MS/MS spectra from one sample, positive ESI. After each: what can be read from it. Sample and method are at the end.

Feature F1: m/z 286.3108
43.053 34 "C3H7+"
57.070 100 "C4H9+"
71.085 46 "C5H11+"
83.085 4 "C6H11+"
85.101 16 "C6H13+"
286.310 18 "C18H40NO+ (precursor)"
ID: Ion formula C18H40NO+; adduct and structure open. Eluted at 5.7 min.

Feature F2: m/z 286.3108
41.038 27 "C3H5+"
43.053 88 "C3H7+"
57.070 100 "C4H9+"
71.086 10 "C5H11+"
ID: Ion formula C18H40NO+; adduct and structure open. Eluted at 5.7 min.

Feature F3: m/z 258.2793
41.038 23 "C3H5+"
43.053 100 "C3H7+"
57.070 64 "C4H9+"
ID: Ion formula C16H36NO+; adduct and structure open. Eluted at 5.7 min.

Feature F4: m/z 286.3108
43.053 31 "C3H7+"
57.070 100 "C4H9+"
71.085 44 "C5H11+"
85.101 26 "C6H13+"
286.311 17 "C18H40NO+ (precursor)"
ID: Ion formula C18H40NO+; adduct and structure open. Eluted at 5.7 min.

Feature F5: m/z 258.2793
43.053 50 "C3H7+"
57.070 100 "C4H9+"
71.086 43 "C5H11+"
85.101 20 "C6H13+"
258.280 9 "C16H36NO+ (precursor)"
ID: Ion formula C16H36NO+; adduct and structure open. Eluted at 5.7 min.

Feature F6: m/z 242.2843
41.038 7 "C3H5+"
43.053 47 "C3H7+"
57.070 100 "C4H9+"
71.086 38 "C5H11+"
85.101 10 "C6H13+"
130.123 5
242.283 10 "C16H36N+ (precursor)"
ID: Ion formula C16H36N+; adduct and structure open. Eluted at 5.6 min.

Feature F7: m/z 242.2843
41.038 6 "C3H5+"
43.054 49 "C3H7+"
57.070 100 "C4H9+"
71.086 25 "C5H11+"
85.101 14 "C6H13+"
242.284 8 "C16H36N+ (precursor)"
ID: Ion formula C16H36N+; adduct and structure open. Class: Organonitrogen compounds. Eluted at 5.6 min.

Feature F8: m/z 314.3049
43.053 6 "C3H7+"
44.049 59 "C2H6N+"
57.069 22 "C4H9+"
71.086 16 "C5H11+"
72.045 6 "C3H6NO+"
81.068 6
85.101 9 "C6H13+"
90.054 7 "C3H8NO2+"
199.918 5
254.284 100 "C17H36N+"
256.264 4 "C16H34NO+"
268.300 8 "C18H38N+"
273.293 9
296.292 6 "C19H38NO+"
314.305 85 "C19H40NO2+ (precursor)"
ID: C19H40NO2+; most likely C19H39NO2 as [M+H]+. No structure assigned. Eluted at 5.6 min.
Ranked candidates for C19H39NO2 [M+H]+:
- 27% 3-(hexadecylamino)propanoic acid, CCCCCCCCCCCCCCCCNCCC(=O)O
- 73% other

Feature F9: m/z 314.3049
40.970 7
41.038 11 "C3H5+"
43.053 47 "C3H7+"
44.049 100 "C2H6N+"
45.052 4
55.054 19 "C4H7+"
57.069 63 "C4H9+"
69.070 7 "C5H9+"
71.086 6 "C5H11+"
ID: C19H40NO2+; most likely C19H39NO2 as [M+H]+. No structure assigned. Eluted at 5.6 min.

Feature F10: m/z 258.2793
43.053 49 "C3H7+"
57.070 100 "C4H9+"
71.085 45 "C5H11+"
85.101 21 "C6H13+"
258.279 9 "C16H36NO+ (precursor)"
ID: Ion formula C16H36NO+; adduct and structure open. Eluted at 5.7 min.

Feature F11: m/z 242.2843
41.038 30 "C3H5+"
43.054 100 "C3H7+"
55.054 4 "C4H7+"
57.070 59 "C4H9+"
ID: Ion formula C16H36N+; adduct and structure open. Eluted at 5.6 min.

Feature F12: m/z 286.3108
41.038 5 "C3H5+"
43.053 33 "C3H7+"
57.070 100 "C4H9+"
71.086 38 "C5H11+"
85.101 23 "C6H13+"
286.310 18 "C18H40NO+ (precursor)"
ID: Ion formula C18H40NO+; adduct and structure open. Eluted at 5.6 min.

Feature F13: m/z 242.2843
41.038 34 "C3H5+"
43.053 100 "C3H7+"
55.054 6 "C4H7+"
57.070 67 "C4H9+"
ID: Ion formula C16H36N+; adduct and structure open. Eluted at 5.6 min.

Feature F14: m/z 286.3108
41.038 27 "C3H5+"
43.054 100 "C3H7+"
55.054 8 "C4H7+"
57.070 76 "C4H9+"
71.086 10 "C5H11+"
ID: Ion formula C18H40NO+; adduct and structure open. Eluted at 5.6 min.

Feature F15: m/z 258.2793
41.038 31 "C3H5+"
43.054 100 "C3H7+"
57.070 74 "C4H9+"
71.086 6 "C5H11+"
ID: Ion formula C16H36NO+; adduct and structure open. Eluted at 5.7 min.

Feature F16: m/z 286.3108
43.053 41 "C3H7+"
57.070 100 "C4H9+"
71.086 58 "C5H11+"
83.085 4 "C6H11+"
85.100 28 "C6H13+"
286.309 19 "C18H40NO+ (precursor)"
ID: Ion formula C18H40NO+; adduct and structure open. Eluted at 5.6 min.

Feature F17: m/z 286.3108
41.038 22 "C3H5+"
43.053 100 "C3H7+"
57.070 82 "C4H9+"
71.085 7 "C5H11+"
ID: Ion formula C18H40NO+; adduct and structure open. Eluted at 5.6 min.

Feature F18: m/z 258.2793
41.038 34 "C3H5+"
43.054 100 "C3H7+"
57.070 78 "C4H9+"
71.086 5 "C5H11+"
ID: Ion formula C16H36NO+; adduct and structure open. Eluted at 5.6 min.

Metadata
Organism: Phaeobacter piscinae
Mass spectrometer: 6540 Q-TOF LC/MS
This injection: time: 72 h; strain: S26; genotype: tdaB deletion mutant; genome: PRJNA266107
Study: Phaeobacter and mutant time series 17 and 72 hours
Tags: Marine, Bacteria, Phaeobacter, Tropodithietic acid
